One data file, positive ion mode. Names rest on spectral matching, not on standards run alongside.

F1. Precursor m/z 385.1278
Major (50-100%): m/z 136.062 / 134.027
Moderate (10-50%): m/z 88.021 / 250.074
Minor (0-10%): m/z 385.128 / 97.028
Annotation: [M+H]+ of S-adenosylhomocysteine (C14H20N6O5S); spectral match. C(CSCC1OC(n2cnc3c(N)ncnc32)C(O)C1O)C(N)C(=O)O. Belongs to Nucleosides, nucleotides, and analogues / 5-deoxyribonucleosides. Retention 5.3 min.
Peaks: 88.021: C3H6NS+; 97.028: C5H5O2+; 134.027: C4H8NO2S+; 136.062: C5H6N5+ protonated adenine; 250.074: C9H16NO5S+; 385.128: C14H21N6O5S+ precursor

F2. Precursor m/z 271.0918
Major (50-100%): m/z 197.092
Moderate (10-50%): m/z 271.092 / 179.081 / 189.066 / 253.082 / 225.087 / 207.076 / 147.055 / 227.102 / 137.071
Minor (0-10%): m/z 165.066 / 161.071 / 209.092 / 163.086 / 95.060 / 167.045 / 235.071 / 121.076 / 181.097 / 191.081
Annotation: Ion C11H15N2O6+, likely [M+H]+ of C11H14N2O6; structure open. Estimated probability 0.88. Retention 5.3 min.
Peaks: 95.060: C5H7N2+; 137.071: C7H9N2O+; 147.055: C8H7N2O+; 161.071: C9H9N2O+; 163.086: C9H11N2O+; 165.066: C8H9N2O2+; 179.081: C9H11N2O2+ loss of C2H4O4; 189.066: C10H9N2O2+ loss of CH6O4; 197.092: C9H13N2O3+ loss of C2H2O3; 207.076: C10H11N2O3+ loss of CH2O2 + H2O; 209.092: C10H13N2O3+ loss of CH2O3; 225.087: C10H13N2O4+ loss of CH2O2; 227.102: C10H15N2O4+ loss of CO2; 253.082: C11H13N2O5+ loss of H2O; 271.092: C11H15N2O6+ precursor

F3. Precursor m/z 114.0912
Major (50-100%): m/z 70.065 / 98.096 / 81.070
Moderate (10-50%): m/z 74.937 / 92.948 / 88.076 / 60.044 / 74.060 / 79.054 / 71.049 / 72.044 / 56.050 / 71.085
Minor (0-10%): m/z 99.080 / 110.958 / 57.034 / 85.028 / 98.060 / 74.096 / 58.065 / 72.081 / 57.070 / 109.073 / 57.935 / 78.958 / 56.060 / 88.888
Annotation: Ion formula C6H12NO+; adduct and structure open. Estimated probability 1.00. Retention 5.3 min.
Peaks: 56.050: C3H6N+ loss of C3H6O; 57.034: C3H5O+ loss of C3H7N; 57.070: C4H9+ loss of C2H3NO; 58.065: C3H8N+ loss of C3H4O; 60.044: C2H6NO+ loss of C4H6; 70.065: C4H8N+ loss of C2H4O; 71.049: C4H7O+ loss of C2H5N; 71.085: C5H11+ loss of HNCO; 72.044: C3H6NO+ loss of C3H6; 72.081: C4H10N+ loss of C2H2O; 74.060: C3H8NO+ loss of C3H4; 79.054: C6H7+ loss of H2O + NH3; 88.076: C4H10NO+ loss of C2H2; 98.060: C5H8NO+ loss of CH4

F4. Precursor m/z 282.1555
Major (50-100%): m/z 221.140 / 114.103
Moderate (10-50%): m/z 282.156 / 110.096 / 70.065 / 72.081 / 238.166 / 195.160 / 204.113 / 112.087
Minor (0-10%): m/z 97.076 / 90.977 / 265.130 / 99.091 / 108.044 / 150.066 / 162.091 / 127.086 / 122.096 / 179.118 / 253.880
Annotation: Ion formula C12H20N5O3+; adduct and structure open. Estimated probability 0.99. Retention 5.3 min.
Structure candidates for C12H19N5O3 [M+H]+, most likely first: N=C(N)NCCCCNC(=O)C1=NC(C(=O)O)CC=C1 (in silico), p=13%; other, p=87%
Peaks: 70.065: C4H8N+; 72.081: C4H10N+; 97.076: C5H9N2+; 110.096: C7H12N+; 112.087: C5H10N3+; 114.103: C5H12N3+; 195.160: C10H19N4+ loss of C2HNO3; 204.113: C11H14N3O+ loss of CH6N2O2; 238.166: C11H20N5O+ loss of CO2; 265.130: C12H17N4O3+ loss of NH3; 282.156: C12H20N5O3+ precursor

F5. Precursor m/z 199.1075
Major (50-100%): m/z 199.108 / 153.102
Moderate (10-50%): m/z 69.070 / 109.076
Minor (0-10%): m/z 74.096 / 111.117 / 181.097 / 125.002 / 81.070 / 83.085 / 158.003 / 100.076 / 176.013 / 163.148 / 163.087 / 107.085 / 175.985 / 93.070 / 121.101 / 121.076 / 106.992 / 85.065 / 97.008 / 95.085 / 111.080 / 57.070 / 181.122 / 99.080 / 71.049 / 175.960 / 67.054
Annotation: Ion C9H15N2O3+, likely [M+H]+ of C9H14N2O3; structure open. Estimated probability 0.92. Retention 5.3 min.
Peaks: 69.070: C5H9+; 74.096: C4H12N+; 81.070: C6H9+; 83.085: C6H11+; 100.076: C5H10NO+ loss of C4H5NO2; 107.085: C8H11+ loss of CH4N2O3; 109.076: C6H9N2+ loss of C3H6O3; 111.117: C8H15+ loss of CN2O3; 153.102: C8H13N2O+ loss of CH2O2; 163.087: C9H11N2O+ loss of 2 H2O; 181.097: C9H13N2O2+ loss of H2O; 199.108: C9H15N2O3+ precursor

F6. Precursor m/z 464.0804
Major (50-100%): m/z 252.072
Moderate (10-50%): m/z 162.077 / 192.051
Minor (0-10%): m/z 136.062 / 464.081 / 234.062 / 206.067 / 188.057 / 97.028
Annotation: 2-[[9-[(2S,3S,4R,5R)-3,4-dihydroxy-5-(phosphonooxymethyl)oxolan-2-yl]purin-6-yl]amino]butanedioic acid, C14H18N5O11P, [M+H]+, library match (level 2). SMILES O=C(O)CC(Nc1ncnc2c1ncn2C1OC(COP(=O)(O)O)C(O)C1O)C(=O)O. (Nucleosides, nucleotides, and analogues / Purine nucleotides). Retention 5.4 min.
Peaks: 97.028: C5H5O2+; 136.062: C5H6N5+ protonated adenine; 162.077: C7H8N5+; 188.057: C8H6N5O+; 192.051: C7H6N5O2+; 206.067: C8H8N5O2+; 234.062: C9H8N5O3+; 252.072: C9H10N5O4+; 464.081: C14H19N5O11P+ precursor

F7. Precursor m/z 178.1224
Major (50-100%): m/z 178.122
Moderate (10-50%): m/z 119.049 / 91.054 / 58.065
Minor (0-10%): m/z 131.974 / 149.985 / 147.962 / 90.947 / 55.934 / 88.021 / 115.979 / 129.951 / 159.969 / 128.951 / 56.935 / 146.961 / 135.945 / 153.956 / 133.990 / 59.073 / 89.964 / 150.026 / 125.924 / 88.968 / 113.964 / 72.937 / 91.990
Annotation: Ion formula C11H16NO+; adduct and structure open. Estimated probability 0.99. Retention 5.4 min.
Structure candidates for C11H16NO [M]+, most likely first: (2-formylphenyl)methyl-trimethylazanium, C[N+](C)(C)Cc1ccccc1C=O, p=30%; (3-formylphenyl)methyl-trimethylazanium, C[N+](C)(C)Cc1cccc(C=O)c1, p=27%; trimethyl(phenacyl)azanium, C[N+](C)(C)CC(=O)c1ccccc1, p=10%; (4-formylphenyl)methyl-trimethylazanium, C[N+](C)(C)Cc1ccc(C=O)cc1, p=8%; other, p=25%
Peaks: 58.065: C3H8N+; 91.054: C7H7+ loss of C4H9NO; 119.049: C8H7O+ loss of C3H9N; 178.122: C11H16NO+ precursor

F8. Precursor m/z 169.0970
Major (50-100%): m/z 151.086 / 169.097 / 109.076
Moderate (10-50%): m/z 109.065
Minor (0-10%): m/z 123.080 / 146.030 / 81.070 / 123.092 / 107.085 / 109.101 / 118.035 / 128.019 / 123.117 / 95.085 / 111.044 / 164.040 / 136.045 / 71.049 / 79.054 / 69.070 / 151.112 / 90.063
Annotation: Ion C8H13N2O2+, likely [M+H]+ of C8H12N2O2; structure open. Estimated probability 0.95. Retention 5.4 min.
Peaks: 81.070: C6H9+ loss of C2H4N2O2; 109.065: C7H9O+ loss of CH4N2O; 109.076: C6H9N2+ loss of C2H4O2; 123.092: C7H11N2+ loss of CH2O2; 151.086: C8H11N2O+ loss of H2O; 169.097: C8H13N2O2+ precursor

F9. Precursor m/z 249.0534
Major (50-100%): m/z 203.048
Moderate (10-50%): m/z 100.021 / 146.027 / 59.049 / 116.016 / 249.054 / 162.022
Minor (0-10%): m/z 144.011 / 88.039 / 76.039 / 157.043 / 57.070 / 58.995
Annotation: Ion C8H13N2O5S+, likely [M+H]+ of C8H12N2O5S; structure open. Likely class: Carboxylic acids and derivatives. Estimated probability 0.98. Retention 5.5 min.
Structure candidates for C8H12N2O5S [M+H]+, most likely first: CC1(C(=O)O)NC(C(=O)NCC(=O)O)CS1 (in silico), p=17%; O=C(O)CNC(=O)C1CSCC(C(=O)O)N1 (in silico), p=3%; other, p=80%
Peaks: 59.049: C3H7O+; 76.039: C2H6NO2+; 88.039: C3H6NO2+; 100.021: C4H6NS+; 116.016: C4H6NOS+; 144.011: C5H6NO2S+; 146.027: C5H8NO2S+; 157.043: C6H9N2OS+ loss of C2H4O4; 162.022: C5H8NO3S+ loss of C3H5NO2; 203.048: C7H11N2O3S+ loss of CH2O2; 249.054: C8H13N2O5S+ precursor

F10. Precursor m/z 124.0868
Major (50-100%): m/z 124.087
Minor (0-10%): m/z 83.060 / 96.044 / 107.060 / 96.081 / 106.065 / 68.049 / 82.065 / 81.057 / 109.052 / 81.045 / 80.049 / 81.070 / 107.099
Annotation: Ion formula C6H10N3+; adduct and structure open. Likely class: Diazines. Estimated probability 1.00. Retention 5.5 min.
Peaks: 68.049: C4H6N+ loss of C2H4N2; 80.049: C5H6N+ loss of CH4N2; 81.045: C4H5N2+ loss of C2H5N; 82.065: C5H8N+ loss of CH2N2; 83.060: C4H7N2+ loss of C2H3N; 107.060: C6H7N2+ loss of NH3; 124.087: C6H10N3+ precursor

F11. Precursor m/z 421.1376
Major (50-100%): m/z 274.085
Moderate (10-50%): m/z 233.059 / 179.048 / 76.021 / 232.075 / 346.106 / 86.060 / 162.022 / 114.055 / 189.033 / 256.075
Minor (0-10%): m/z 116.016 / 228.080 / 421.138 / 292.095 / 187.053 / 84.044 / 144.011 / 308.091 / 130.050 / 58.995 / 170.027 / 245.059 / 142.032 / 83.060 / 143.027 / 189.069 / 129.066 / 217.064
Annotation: Ion C15H25N4O8S+, likely [M+H]+ of C15H24N4O8S; structure open. Likely class: Carboxylic acids and derivatives. Estimated probability 0.97. Retention 5.5 min.
Peaks: 76.021: C2H6NS+; 84.044: C4H6NO+; 86.060: C4H8NO+; 114.055: C5H8NO2+; 116.016: C4H6NOS+; 130.050: C5H8NO3+; 144.011: C5H6NO2S+; 162.022: C5H8NO3S+; 228.080: C9H14N3O2S+; 232.075: C8H14N3O3S+; 233.059: C8H13N2O4S+; 256.075: C10H14N3O3S+; 274.085: C10H16N3O4S+; 292.095: C10H18N3O5S+; 308.091: C10H18N3O6S+; 346.106: C13H20N3O6S+ loss of C2H5NO2; 421.138: C15H25N4O8S+ precursor

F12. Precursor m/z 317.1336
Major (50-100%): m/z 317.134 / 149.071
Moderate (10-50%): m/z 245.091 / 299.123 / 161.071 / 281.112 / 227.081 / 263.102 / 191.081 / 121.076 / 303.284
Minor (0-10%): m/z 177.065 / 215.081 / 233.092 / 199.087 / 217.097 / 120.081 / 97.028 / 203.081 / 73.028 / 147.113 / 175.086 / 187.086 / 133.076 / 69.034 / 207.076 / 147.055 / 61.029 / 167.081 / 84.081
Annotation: Ion C13H21N2O7+, likely [M+H]+ of C13H20N2O7; structure open. Estimated probability 0.99. Retention 5.7 min.
Peaks: 61.029: C2H5O2+; 69.034: C4H5O+; 73.028: C3H5O2+; 84.081: C5H10N+; 97.028: C5H5O2+; 120.081: C8H10N+; 121.076: C7H9N2+; 133.076: C8H9N2+; 147.055: C8H7N2O+; 147.113: C6H15N2O2+; 149.071: C8H9N2O+; 161.071: C9H9N2O+; 167.081: C8H11N2O2+; 175.086: C10H11N2O+; 187.086: C11H11N2O+; 191.081: C10H11N2O2+; 199.087: C12H11N2O+; 203.081: C11H11N2O2+; 207.076: C10H11N2O3+; 215.081: C12H11N2O2+; 217.097: C12H13N2O2+; 227.081: C13H11N2O2+ loss of H10O5; 233.092: C12H13N2O3+ loss of CH8O4; 245.091: C13H13N2O3+ loss of H8O4; 263.102: C13H15N2O4+ loss of 3 H2O; 281.112: C13H17N2O5+ loss of 2 H2O; 299.123: C13H19N2O6+ loss of H2O; 317.134: C13H21N2O7+ precursor

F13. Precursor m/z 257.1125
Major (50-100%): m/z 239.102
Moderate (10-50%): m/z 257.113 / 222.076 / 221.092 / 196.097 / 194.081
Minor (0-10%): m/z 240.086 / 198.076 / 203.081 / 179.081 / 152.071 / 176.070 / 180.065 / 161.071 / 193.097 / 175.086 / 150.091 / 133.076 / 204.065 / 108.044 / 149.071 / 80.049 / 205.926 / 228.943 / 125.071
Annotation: Ion C11H17N2O5+, likely [M+H]+ of C11H16N2O5; structure open. Estimated probability 0.80. Retention 5.8 min.
Peaks: 152.071: C8H10NO2+; 161.071: C9H9N2O+ loss of C2H8O4; 175.086: C10H11N2O+ loss of CH6O4; 176.070: C10H10NO2+ loss of CH7NO3; 179.081: C9H11N2O2+ loss of C2H6O3; 180.065: C9H10NO3+ loss of C2H7NO2; 193.097: C10H13N2O2+ loss of CH2O2 + H2O; 194.081: C10H12NO3+ loss of CH5NO2; 196.097: C10H14NO3+ loss of CH3NO2; 198.076: C9H12NO4+ loss of C2H5NO; 203.081: C11H11N2O2+ loss of 3 H2O; 221.092: C11H13N2O3+ loss of 2 H2O; 222.076: C11H12NO4+ loss of H2O + NH3; 239.102: C11H15N2O4+ loss of H2O; 240.086: C11H14NO5+ loss of NH3; 257.113: C11H17N2O5+ precursor

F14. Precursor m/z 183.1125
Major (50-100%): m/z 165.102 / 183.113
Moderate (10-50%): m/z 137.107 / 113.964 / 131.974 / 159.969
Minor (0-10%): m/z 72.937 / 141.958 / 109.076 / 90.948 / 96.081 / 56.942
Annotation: Ion formula C9H15N2O2+; adduct and structure open. Estimated probability 0.98. Retention 5.8 min.
Peaks: 137.107: C8H13N2+ loss of CH2O2; 165.102: C9H13N2O+ loss of H2O; 183.113: C9H15N2O2+ precursor

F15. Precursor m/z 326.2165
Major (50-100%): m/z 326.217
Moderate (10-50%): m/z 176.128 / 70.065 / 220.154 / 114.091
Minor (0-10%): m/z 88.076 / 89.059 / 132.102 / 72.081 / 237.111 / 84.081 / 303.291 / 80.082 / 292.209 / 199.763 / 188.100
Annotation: Ion C14H32NO7+, likely [M+H]+ of C14H31NO7; structure open. Estimated probability 0.99. Retention 5.8 min.
Structure candidates for C14H31NO7 [M+H]+, most likely first: OCCOCCOCCNCCOCCOCCOCCO, p=39%; 2-[bis[2-[2-(2-hydroxyethoxy)ethoxy]ethyl]amino]ethanol, OCCOCCOCCN(CCO)CCOCCOCCO, p=11%; OCCOCCOCCN(CCOCCO)CCOCCO, p=5%; other, p=45%
Peaks: 70.065: C4H8N+; 72.081: C4H10N+; 84.081: C5H10N+; 88.076: C4H10NO+; 89.059: C4H9O2+; 114.091: C6H12NO+; 132.102: C6H14NO2+; 176.128: C8H18NO3+; 220.154: C10H22NO4+; 326.217: C14H32NO7+ precursor

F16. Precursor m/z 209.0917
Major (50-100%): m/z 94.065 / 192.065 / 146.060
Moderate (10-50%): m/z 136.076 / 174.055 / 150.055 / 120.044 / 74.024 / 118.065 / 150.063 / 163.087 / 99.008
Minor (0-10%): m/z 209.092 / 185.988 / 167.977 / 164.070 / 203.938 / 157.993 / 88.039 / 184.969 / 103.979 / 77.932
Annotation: C10H12N2O3, seen as [M+H]+. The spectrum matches Kynurenine, Nc1ccccc1C(=O)CC(N)C(=O)O (MSI level 2). Retention 5.8 min.
Peaks: 74.024: C2H4NO2+; 88.039: C3H6NO2+; 94.065: C6H8N+; 99.008: C4H3O3+; 118.065: C8H8N+ loss of C2H5NO3; 120.044: C7H6NO+ loss of C3H7NO2; 136.076: C8H10NO+ loss of C2H3NO2; 146.060: C9H8NO+ loss of CH5NO2; 150.055: C8H8NO2+ loss of C2H5NO; 163.087: C9H11N2O+ loss of CH2O2; 164.070: C9H10NO2+ loss of CH3NO; 174.055: C10H8NO2+ loss of H2O + NH3; 192.065: C10H10NO3+ loss of NH3; 209.092: C10H13N2O3+ precursor

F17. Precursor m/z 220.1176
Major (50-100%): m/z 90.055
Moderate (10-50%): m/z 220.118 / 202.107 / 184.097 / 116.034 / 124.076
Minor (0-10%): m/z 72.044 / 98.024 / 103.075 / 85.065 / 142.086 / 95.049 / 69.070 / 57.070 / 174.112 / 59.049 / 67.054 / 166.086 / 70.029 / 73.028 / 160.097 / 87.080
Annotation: Putatively pantothenic acid (C9H17NO5, [M+H]+): CC(C)(CO)C(O)C(=O)NCCC(=O)O. Retention 6.0 min.
Peaks: 57.070: C4H9+; 59.049: C3H7O+; 67.054: C5H7+; 69.070: C5H9+; 70.029: C3H4NO+; 72.044: C3H6NO+; 73.028: C3H5O2+; 85.065: C5H9O+; 87.080: C5H11O+; 90.055: C3H8NO2+; 95.049: C6H7O+; 98.024: C4H4NO2+; 103.075: C5H11O2+; 116.034: C4H6NO3+; 124.076: C7H10NO+ loss of C2H8O4; 142.086: C7H12NO2+ loss of C2H6O3; 160.097: C7H14NO3+ loss of C2H4O2; 166.086: C9H12NO2+ loss of 3 H2O; 174.112: C8H16NO3+ loss of CH2O2; 184.097: C9H14NO3+ loss of 2 H2O; 202.107: C9H16NO4+ loss of H2O; 220.118: C9H18NO5+ precursor

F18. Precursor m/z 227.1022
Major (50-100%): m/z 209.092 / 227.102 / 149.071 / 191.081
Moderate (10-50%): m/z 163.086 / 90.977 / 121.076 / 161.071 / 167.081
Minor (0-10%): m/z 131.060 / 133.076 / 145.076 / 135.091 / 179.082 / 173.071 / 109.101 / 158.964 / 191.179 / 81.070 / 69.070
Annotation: Ion C10H15N2O4+, likely [M+H]+ of C10H14N2O4; structure open. Estimated probability 0.85. Retention 6.0 min.
Peaks: 121.076: C7H9N2+; 131.060: C8H7N2+ loss of C2H8O4; 133.076: C8H9N2+ loss of C2H6O4; 135.091: C8H11N2+ loss of C2H4O4; 145.076: C9H9N2+ loss of CH6O4; 149.071: C8H9N2O+ loss of C2H6O3; 161.071: C9H9N2O+ loss of CH6O3; 163.086: C9H11N2O+ loss of CH2O2 + H2O; 167.081: C8H11N2O2+ loss of C2H4O2; 191.081: C10H11N2O2+ loss of 2 H2O; 209.092: C10H13N2O3+ loss of H2O; 227.102: C10H15N2O4+ precursor

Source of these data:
Source: Komagataella phaffii
Mass spectrometer: Q Exactive HF
Method: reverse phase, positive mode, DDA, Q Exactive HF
Project: Komagataella phaffii metabolites RP ACN
Tags: yeast, RP, metabolites
